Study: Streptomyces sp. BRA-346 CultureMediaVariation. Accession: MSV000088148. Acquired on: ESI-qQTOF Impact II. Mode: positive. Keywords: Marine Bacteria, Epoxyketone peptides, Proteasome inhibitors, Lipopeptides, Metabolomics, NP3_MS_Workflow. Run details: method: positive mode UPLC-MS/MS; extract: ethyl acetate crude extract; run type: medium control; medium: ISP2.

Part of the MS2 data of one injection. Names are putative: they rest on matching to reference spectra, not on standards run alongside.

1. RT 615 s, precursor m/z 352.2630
81.070 (27, C6H9+), 95.085 (143, C7H11+), 121.100 (54, C9H13+), 123.079 (17), 137.133 (38, C10H17+), 158.095 (18), 172.112 (12, C12H14N+), 264.176 (23, C19H22N+ loss of C5H12O), 279.197 (30), 294.223 (18, C21H28N+ loss of C3H6O), 322.216 (14, C22H28NO+ loss of C2H6), 336.232 (39, C23H30NO+ loss of CH4), 352.263 (999, precursor)
-> The ion is C24H34NO+.

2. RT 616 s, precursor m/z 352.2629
81.071 (42, C6H9+), 83.087 (10), 95.085 (129, C7H11+), 96.089 (9), 103.075 (16), 109.101 (11, C8H13+), 121.102 (32, C9H13+), 123.081 (26, C8H11O+), 137.133 (52, C10H17+), 158.098 (20), 174.129 (10, C12H16N+), 184.114 (11), 264.178 (19), 279.197 (20, C20H25N+•), 294.223 (22, C21H28N+ loss of C3H6O), 336.231 (36, C23H30NO+ loss of CH4), 337.242 (17), 352.263 (999, precursor)
-> The ion is C24H34NO+.

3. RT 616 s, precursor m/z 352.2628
81.071 (12, C6H9+), 95.085 (162, C7H11+), 121.100 (18, C9H13+), 123.082 (45), 137.132 (26, C10H17+), 172.109 (13), 264.178 (13), 294.222 (28, C21H28N+ loss of C3H6O), 336.229 (21), 337.241 (13), 352.262 (999, precursor)
-> The ion is C24H34NO+.

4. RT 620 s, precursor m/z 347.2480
118.066 (82, C8H8N+), 132.081 (146, C9H10N+), 144.081 (64, C10H10N+), 158.096 (86, C11H12N+), 174.127 (934, C12H16N+), 175.130 (71), 347.247 (999, precursor)
-> Ion C24H31N2+. It halves on fragmentation, so it may be [2M+H]+ of C12H15N.

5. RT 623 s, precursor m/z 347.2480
118.065 (63, C8H8N+), 132.081 (150, C9H10N+), 134.097 (35, C9H12N+), 144.081 (65, C10H10N+), 158.097 (96, C11H12N+), 159.103 (51), 174.127 (867, C12H16N+), 175.131 (56), 317.200 (45, C22H25N2+ loss of C2H6), 347.247 (999, precursor)
-> Ion C24H31N2+. It halves on fragmentation, so it may be [2M+H]+ of C12H15N.

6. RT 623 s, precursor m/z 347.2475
118.065 (80, C8H8N+), 132.081 (180, C9H10N+), 144.081 (72, C10H10N+), 145.088 (47), 158.096 (114, C11H12N+), 159.103 (69), 174.127 (868, C12H16N+), 175.131 (64), 317.200 (39, C22H25N2+ loss of C2H6), 347.248 (999, precursor)
-> Ion C24H31N2+. It halves on fragmentation, so it may be [2M+H]+ of C12H15N.

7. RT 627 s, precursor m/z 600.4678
45.034 (23, C2H5O+), 71.085 (22, C5H11+), 85.101 (45, C6H13+), 89.059 (415, C4H9O2+), 117.091 (18, C6H13O2+), 133.086 (186, C6H13O3+), 177.112 (93, C8H17O4+), 221.138 (20, C10H21O5+), 257.247 (59, C16H33O2+), 301.274 (31, C18H37O3+), 415.252 (45, C18H39O10+), 583.440 (402, C30H63O10+ loss of NH3), 584.444 (93), 600.467 (999, precursor)
-> [M+NH4]+ of C30H62O10. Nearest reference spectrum Polidocanol, CCCCCCCCCCCCOCCOCCOCCOCCOCCOCCOCCOCCOCCO; the fit is partial, so an isomer is as likely. Chain, branch and double-bond positions are not determined.

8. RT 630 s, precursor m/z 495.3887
45.033 (85, C2H5O+), 46.066 (331), 57.070 (83, C4H9+), 85.099 (116), 89.060 (824, C4H9O2+), 133.086 (999, C6H13O3+), 134.094 (85), 169.198 (121), 174.130 (92), 177.113 (419, C8H17O4+), 214.227 (85), 257.246 (102), 283.181 (159), 284.183 (78), 327.205 (130), 451.333 (90), 451.362 (303, C24H51O7+ loss of C2H4O)
-> Ion C26H55O8+, likely [M+H]+ of C26H54O8; structure open. Class: Organooxygen compounds.
Chance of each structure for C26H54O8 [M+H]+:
Dodecylheptaglycol, CCCCCCCCCCCCOCCOCCOCCOCCOCCOCCOCCO, p=49%
something else, p=51%

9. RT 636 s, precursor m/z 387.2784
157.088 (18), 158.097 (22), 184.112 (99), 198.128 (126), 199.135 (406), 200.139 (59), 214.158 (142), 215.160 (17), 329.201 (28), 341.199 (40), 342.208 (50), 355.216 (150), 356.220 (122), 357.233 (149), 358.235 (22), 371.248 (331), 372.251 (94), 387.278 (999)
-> No confident match or formula.

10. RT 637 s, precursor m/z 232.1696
59.049 (97, C3H7O+), 106.066 (70), 130.065 (106, C9H8N+), 132.081 (98, C9H10N+), 143.072 (64, C10H9N+•), 144.080 (114, C10H10N+ loss of C5H12O), 158.096 (137, C11H12N+ loss of C4H10O), 173.122 (58), 174.128 (540, C12H16N+ loss of C3H6O), 175.133 (54), 194.144 (237), 214.159 (59, C15H20N+ loss of H2O), 232.169 (999, precursor)
-> The ion is C15H22NO+.

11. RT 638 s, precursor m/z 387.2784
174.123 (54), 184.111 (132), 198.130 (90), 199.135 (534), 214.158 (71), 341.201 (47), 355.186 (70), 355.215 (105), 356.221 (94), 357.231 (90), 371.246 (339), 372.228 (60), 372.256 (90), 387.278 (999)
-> Not annotated.

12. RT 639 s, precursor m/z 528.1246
89.061 (61), 94.065 (41, C6H8N+), 112.075 (122, C6H10NO+), 136.112 (52, C9H14N+), 174.126 (49, C10H17NNa+), 188.041 (74), 194.154 (249, C12H20NO+), 221.019 (121), 303.098 (999), 304.099 (105), 327.201 (118), 343.130 (116)
-> Formula C23H27N3O6S2 ([M+Na]+), rings plus double bonds: 12. No structure assigned.
